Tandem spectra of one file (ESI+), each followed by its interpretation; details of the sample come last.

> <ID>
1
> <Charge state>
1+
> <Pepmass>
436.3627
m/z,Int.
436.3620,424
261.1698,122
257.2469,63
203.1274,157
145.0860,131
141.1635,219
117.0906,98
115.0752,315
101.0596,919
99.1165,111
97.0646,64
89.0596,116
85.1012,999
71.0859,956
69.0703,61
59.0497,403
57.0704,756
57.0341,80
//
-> Ion C23H50NO6+, likely [M+NH4]+ of C23H46O6; structure open. Estimated probability 0.81. RT 884 s. CE 30.
Peak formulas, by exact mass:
- 57.0341: C3H5O+
- 57.0704: C4H9+
- 59.0497: C3H7O+
- 69.0703: C5H9+
- 71.0859: C5H11+
- 85.1012: C6H13+
- 97.0646: C6H9O+
- 99.1165: C7H15+
- 101.0596: C5H9O2+
- 115.0752: C6H11O2+
- 117.0906: C6H13O2+
- 141.1635: C10H21+
- 145.0860: C7H13O3+
- 203.1274: C10H19O4+
- 257.2469: C16H33O2+
- 436.3620: C23H50NO6+ (precursor)

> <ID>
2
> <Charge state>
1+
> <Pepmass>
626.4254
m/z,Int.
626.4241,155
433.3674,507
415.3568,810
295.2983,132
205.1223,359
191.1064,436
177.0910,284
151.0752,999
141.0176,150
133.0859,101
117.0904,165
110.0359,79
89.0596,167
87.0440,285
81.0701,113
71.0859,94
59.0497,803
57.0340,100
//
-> Ion C34H60NO9+, likely [M+NH4]+ of C34H56O9; structure open. Likely class: Prenol lipids. Estimated probability 0.96. RT 885 s. CE 30.
Peak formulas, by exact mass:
- 57.0340: C3H5O+
- 59.0497: C3H7O+
- 71.0859: C5H11+
- 81.0701: C6H9+
- 87.0440: C4H7O2+
- 117.0904: C6H13O2+
- 141.0176: C6H5O4+
- 151.0752: C9H11O2+
- 177.0910: C11H13O2+
- 191.1064: C12H15O2+
- 205.1223: C13H17O2+
- 295.2983: C20H39O+
- 415.3568: C28H47O2+
- 433.3674: C28H49O3+
- 626.4241: C34H60NO9+ (precursor)

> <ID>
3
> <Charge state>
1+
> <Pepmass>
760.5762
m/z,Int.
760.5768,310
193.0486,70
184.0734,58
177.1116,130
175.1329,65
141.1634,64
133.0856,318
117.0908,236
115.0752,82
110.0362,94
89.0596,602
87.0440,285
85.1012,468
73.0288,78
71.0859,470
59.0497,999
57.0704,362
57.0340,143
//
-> Ion C38H82NO13+, likely [M+NH4]+ of C38H78O13; structure open. Likely class: Organooxygen compounds. Estimated probability 0.91. RT 885 s. CE 30.
Possible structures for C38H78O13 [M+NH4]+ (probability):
- CCCCCCCCCCOCC(C)OCC(C)OCC(C)OCC(C)OCCOCCOCCOCCOCCOCCOCCOCCO (in silico) (0.21)
- not listed (0.79)
Peak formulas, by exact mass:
- 57.0340: C3H5O+
- 57.0704: C4H9+
- 59.0497: C3H7O+
- 71.0859: C5H11+
- 73.0288: C3H5O2+
- 85.1012: C6H13+
- 87.0440: C4H7O2+
- 89.0596: C4H9O2+
- 115.0752: C6H11O2+
- 117.0908: C6H13O2+
- 133.0856: C6H13O3+
- 141.1634: C10H21+
- 175.1329: C9H19O3+
- 177.1116: C8H17O4+
- 193.0486: C10H9O4+
- 760.5768: C38H82NO13+ (precursor)

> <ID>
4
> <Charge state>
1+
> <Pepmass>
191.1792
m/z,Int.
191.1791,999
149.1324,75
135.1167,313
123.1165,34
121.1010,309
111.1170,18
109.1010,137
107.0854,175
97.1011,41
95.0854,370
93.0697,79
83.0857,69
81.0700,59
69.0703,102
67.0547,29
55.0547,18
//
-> Composition C14H23+; not identified further. Estimated probability 1.00. RT 887 s. CE 30.
Peak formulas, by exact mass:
- 55.0547: C4H7+
- 67.0547: C5H7+
- 69.0703: C5H9+
- 81.0700: C6H9+
- 83.0857: C6H11+
- 93.0697: C7H9+ (loss of C7H14)
- 95.0854: C7H11+ (loss of C7H12)
- 97.1011: C7H13+ (loss of C7H10)
- 107.0854: C8H11+ (loss of C6H12)
- 109.1010: C8H13+ (loss of C6H10)
- 111.1170: C8H15+ (loss of C6H8)
- 121.1010: C9H13+ (loss of C5H10)
- 123.1165: C9H15+ (loss of C5H8)
- 135.1167: C10H15+ (loss of C4H8)
- 149.1324: C11H17+ (loss of C3H6)
- 191.1791: C14H23+ (precursor)

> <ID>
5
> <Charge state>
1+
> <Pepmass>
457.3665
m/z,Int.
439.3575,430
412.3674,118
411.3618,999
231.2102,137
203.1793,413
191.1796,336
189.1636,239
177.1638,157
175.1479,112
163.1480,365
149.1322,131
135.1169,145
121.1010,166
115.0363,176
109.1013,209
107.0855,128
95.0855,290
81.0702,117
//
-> Oleanolic acid, C30H48O3, [M+H]+, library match (level 2). SMILES C12(C)CCC3C(C)(C)C(O)CCC3(C)C1CC=C1C3CC(C)(C)CCC3(C(=O)O)CCC12C Could also be Ursolic acid (CC1CCC2(C(=O)O)CCC3(C)C(=CCC4C5(C)CCC(O)C(C)(C)C5CCC43C)C2C1C). (Lipids and lipid-like molecules > Prenol lipids). RT 888 s. CE 30.
Peak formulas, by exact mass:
- 95.0855: C7H11+
- 107.0855: C8H11+
- 109.1013: C8H13+
- 121.1010: C9H13+
- 135.1169: C10H15+
- 149.1322: C11H17+
- 163.1480: C12H19+
- 175.1479: C13H19+
- 177.1638: C13H21+
- 189.1636: C14H21+
- 191.1796: C14H23+
- 203.1793: C15H23+
- 231.2102: C17H27+
- 411.3618: C29H47O+ (loss of CH2O2)
- 439.3575: C30H47O2+ (loss of H2O)

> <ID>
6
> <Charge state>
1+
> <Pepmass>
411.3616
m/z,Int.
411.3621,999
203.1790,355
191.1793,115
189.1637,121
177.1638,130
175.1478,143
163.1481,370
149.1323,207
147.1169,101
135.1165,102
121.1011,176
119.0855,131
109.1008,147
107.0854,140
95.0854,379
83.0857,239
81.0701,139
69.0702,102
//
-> Composition C29H47O+; not identified further. Likely class: Prenol lipids. Estimated probability 1.00. Possibly an in-source product of scan 5. RT 888 s. CE 30.
Peak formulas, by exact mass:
- 69.0702: C5H9+
- 81.0701: C6H9+
- 83.0857: C6H11+
- 95.0854: C7H11+
- 107.0854: C8H11+
- 109.1008: C8H13+
- 119.0855: C9H11+
- 121.1011: C9H13+
- 135.1165: C10H15+
- 147.1169: C11H15+
- 149.1323: C11H17+
- 163.1481: C12H19+
- 175.1478: C13H19+
- 177.1638: C13H21+
- 189.1637: C14H21+
- 191.1793: C14H23+
- 203.1790: C15H23+
- 411.3621: C29H47O+ (precursor)

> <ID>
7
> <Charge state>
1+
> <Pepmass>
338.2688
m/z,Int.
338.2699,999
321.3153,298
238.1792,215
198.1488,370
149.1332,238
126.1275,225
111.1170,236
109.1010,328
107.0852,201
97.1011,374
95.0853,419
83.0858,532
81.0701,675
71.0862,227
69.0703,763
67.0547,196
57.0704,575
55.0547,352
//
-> Composition C20H36NO3+; not identified further. Estimated probability 1.00. RT 889 s. CE 30.
Peak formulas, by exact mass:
- 55.0547: C4H7+
- 57.0704: C4H9+
- 67.0547: C5H7+
- 69.0703: C5H9+
- 71.0862: C5H11+
- 81.0701: C6H9+
- 83.0858: C6H11+
- 95.0853: C7H11+
- 97.1011: C7H13+
- 107.0852: C8H11+
- 109.1010: C8H13+
- 111.1170: C8H15+
- 126.1275: C8H16N+
- 149.1332: C11H17+
- 198.1488: C11H20NO2+
- 238.1792: C14H24NO2+
- 338.2699: C20H36NO3+ (precursor)

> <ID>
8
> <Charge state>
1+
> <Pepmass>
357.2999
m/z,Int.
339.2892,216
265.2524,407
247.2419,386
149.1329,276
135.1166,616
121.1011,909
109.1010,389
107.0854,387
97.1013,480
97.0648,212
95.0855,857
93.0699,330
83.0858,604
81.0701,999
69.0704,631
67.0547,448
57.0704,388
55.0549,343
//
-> [M+H]+ of MG 18:1, C21H40O4; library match, given at the level the spectrum supports. Belongs to monoacylglycerol. RT 891 s. CE 30.
Peak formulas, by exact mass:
- 55.0549: C4H7+
- 57.0704: C4H9+
- 67.0547: C5H7+
- 69.0704: C5H9+
- 81.0701: C6H9+
- 83.0858: C6H11+
- 93.0699: C7H9+
- 95.0855: C7H11+
- 97.0648: C6H9O+
- 97.1013: C7H13+
- 107.0854: C8H11+
- 109.1010: C8H13+
- 121.1011: C9H13+
- 135.1166: C10H15+
- 149.1329: C11H17+
- 247.2419: C18H31+
- 265.2524: C18H33O+ (loss of C3H8O3)
- 339.2892: C21H39O3+ (loss of H2O)

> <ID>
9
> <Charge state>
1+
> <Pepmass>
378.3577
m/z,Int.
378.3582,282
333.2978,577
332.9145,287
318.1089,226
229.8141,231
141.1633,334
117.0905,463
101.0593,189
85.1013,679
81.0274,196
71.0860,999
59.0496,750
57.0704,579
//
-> Ion C21H48NO4+, likely [M+NH4]+ of C21H44O4; structure open. Likely class: Organooxygen compounds. Estimated probability 0.93. RT 893 s. CE 30.
Possible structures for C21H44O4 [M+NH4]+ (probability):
- 1-[1-(1-dodecoxypropan-2-yloxy)propan-2-yloxy]propan-2-ol, CCCCCCCCCCCCOCC(C)OCC(C)OCC(C)O (0.43)
- 2-[2-(2-dodecoxypropoxy)propoxy]propan-1-ol, CCCCCCCCCCCCOC(C)COC(C)COC(C)CO (0.08)
- not listed (0.49)
Peak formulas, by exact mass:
- 57.0704: C4H9+
- 59.0496: C3H7O+
- 71.0860: C5H11+
- 85.1013: C6H13+
- 101.0593: C5H9O2+
- 117.0905: C6H13O2+
- 141.1633: C10H21+
- 378.3582: C21H48NO4+ (precursor)

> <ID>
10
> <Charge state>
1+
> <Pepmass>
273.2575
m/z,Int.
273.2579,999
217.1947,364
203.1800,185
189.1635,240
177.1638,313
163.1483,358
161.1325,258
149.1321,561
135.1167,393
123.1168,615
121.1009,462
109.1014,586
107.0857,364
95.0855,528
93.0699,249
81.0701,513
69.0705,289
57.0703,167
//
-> Composition C20H33+; not identified further. Estimated probability 1.00. RT 903 s. CE 30.
Peak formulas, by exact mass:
- 57.0703: C4H9+
- 69.0705: C5H9+
- 81.0701: C6H9+
- 93.0699: C7H9+
- 95.0855: C7H11+
- 107.0857: C8H11+
- 109.1014: C8H13+
- 121.1009: C9H13+
- 123.1168: C9H15+
- 135.1167: C10H15+
- 149.1321: C11H17+
- 161.1325: C12H17+
- 163.1483: C12H19+
- 177.1638: C13H21+ (loss of C7H12)
- 189.1635: C14H21+ (loss of C6H12)
- 203.1800: C15H23+ (loss of C5H10)
- 217.1947: C16H25+ (loss of C4H8)
- 273.2579: C20H33+ (precursor)

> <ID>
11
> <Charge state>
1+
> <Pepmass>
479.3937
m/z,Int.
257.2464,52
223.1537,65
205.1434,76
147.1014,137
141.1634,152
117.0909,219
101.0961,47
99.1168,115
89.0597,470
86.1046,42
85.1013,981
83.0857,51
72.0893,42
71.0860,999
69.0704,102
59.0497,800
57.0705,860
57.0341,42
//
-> Ion C26H55O7+, likely [M+H]+ of C26H54O7; structure open. Likely class: Organooxygen compounds. Estimated probability 0.96. RT 904 s. CE 30.
Possible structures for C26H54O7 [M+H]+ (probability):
- CCCCCCCCCCOCC(C)OCC(C)OCC(C)OCC(C)OCCOCCO (in silico) (0.15)
- not listed (0.85)
Peak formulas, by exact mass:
- 57.0341: C3H5O+
- 57.0705: C4H9+
- 59.0497: C3H7O+
- 69.0704: C5H9+
- 71.0860: C5H11+
- 83.0857: C6H11+
- 85.1013: C6H13+
- 99.1168: C7H15+
- 101.0961: C6H13O+
- 117.0909: C6H13O2+
- 141.1634: C10H21+
- 147.1014: C7H15O3+
- 205.1434: C10H21O4+
- 223.1537: C10H23O5+
- 257.2464: C16H33O2+

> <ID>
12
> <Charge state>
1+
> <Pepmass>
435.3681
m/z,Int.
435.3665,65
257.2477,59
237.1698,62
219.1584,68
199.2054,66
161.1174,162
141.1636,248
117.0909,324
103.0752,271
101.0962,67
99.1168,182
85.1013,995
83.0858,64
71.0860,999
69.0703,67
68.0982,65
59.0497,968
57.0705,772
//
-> Ion C24H51O6+, likely [M+H]+ of C24H50O6; structure open. Likely class: Organooxygen compounds. Estimated probability 0.96. RT 907 s. CE 30.
Peak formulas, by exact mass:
- 57.0705: C4H9+
- 59.0497: C3H7O+
- 69.0703: C5H9+
- 71.0860: C5H11+
- 83.0858: C6H11+
- 85.1013: C6H13+
- 99.1168: C7H15+
- 101.0962: C6H13O+
- 103.0752: C5H11O2+
- 117.0909: C6H13O2+
- 141.1636: C10H21+
- 161.1174: C8H17O3+
- 199.2054: C13H27O+
- 219.1584: C11H23O4+
- 237.1698: C11H25O5+
- 257.2477: C16H33O2+
- 435.3665: C24H51O6+ (precursor)

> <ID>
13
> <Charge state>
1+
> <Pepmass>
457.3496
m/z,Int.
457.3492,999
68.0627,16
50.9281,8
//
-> Ion C24H50NaO6+, likely [M+Na]+ of C24H50O6; structure open. Likely class: Organooxygen compounds. Another ion of the same compound would help confirm this. Estimated probability 0.90. RT 908 s. CE 30.

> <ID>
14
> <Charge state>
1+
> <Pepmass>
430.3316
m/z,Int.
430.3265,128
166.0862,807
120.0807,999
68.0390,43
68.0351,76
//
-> Ion C27H44NO3+, likely [M+H]+ of C27H43NO3; structure open. Likely class: Carboxylic acids and derivatives. Estimated probability 0.98. RT 908 s. CE 30.
Peak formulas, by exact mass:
- 120.0807: C8H10N+
- 166.0862: C9H12NO2+
- 430.3265: C27H44NO3+ (precursor)

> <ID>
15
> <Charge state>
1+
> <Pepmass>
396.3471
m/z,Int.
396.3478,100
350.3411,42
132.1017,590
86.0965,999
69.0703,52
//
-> Ion C24H46NO3+, likely [M+H]+ of C24H45NO3; structure open. Likely class: Carboxylic acids and derivatives. Estimated probability 0.97. RT 913 s. CE 30.
Peak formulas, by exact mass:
- 69.0703: C5H9+
- 86.0965: C5H12N+
- 132.1017: C6H14NO2+
- 350.3411: C23H44NO+ (loss of CH2O2)
- 396.3478: C24H46NO3+ (precursor)

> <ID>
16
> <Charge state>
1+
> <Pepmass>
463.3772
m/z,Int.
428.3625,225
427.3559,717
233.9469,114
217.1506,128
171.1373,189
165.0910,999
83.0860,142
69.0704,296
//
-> Ion C29H51O4+, likely [M+H]+ of C29H50O4; structure open. Likely class: Prenol lipids. Estimated probability 0.95. RT 915 s. CE 30.
Possible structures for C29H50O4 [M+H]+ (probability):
- Cc1c(C)c2c(c(C)c1O)CCC(C)(CCCC(C)CCCC(C)(O)CCCC(C)(C)O)O2 (0.45)
- Cc1c(C)c2c(c(C)c1O)CCC(C)(CCCC(C)CC(O)CC(C)CCCC(C)(C)O)O2 (0.07)
- CC1=C(C)C(=O)C(CCC(C)(O)CCCC(C)CCCC(C)CCCC(C)CO)=C(C)C1=O (0.04)
- not listed (0.44)
Peak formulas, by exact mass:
- 69.0704: C5H9+
- 83.0860: C6H11+
- 165.0910: C10H13O2+
- 171.1373: C10H19O2+
- 427.3559: C29H47O2+ (loss of 2 H2O)

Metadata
MS platform: Thermo Scientific Q Exactive Plus
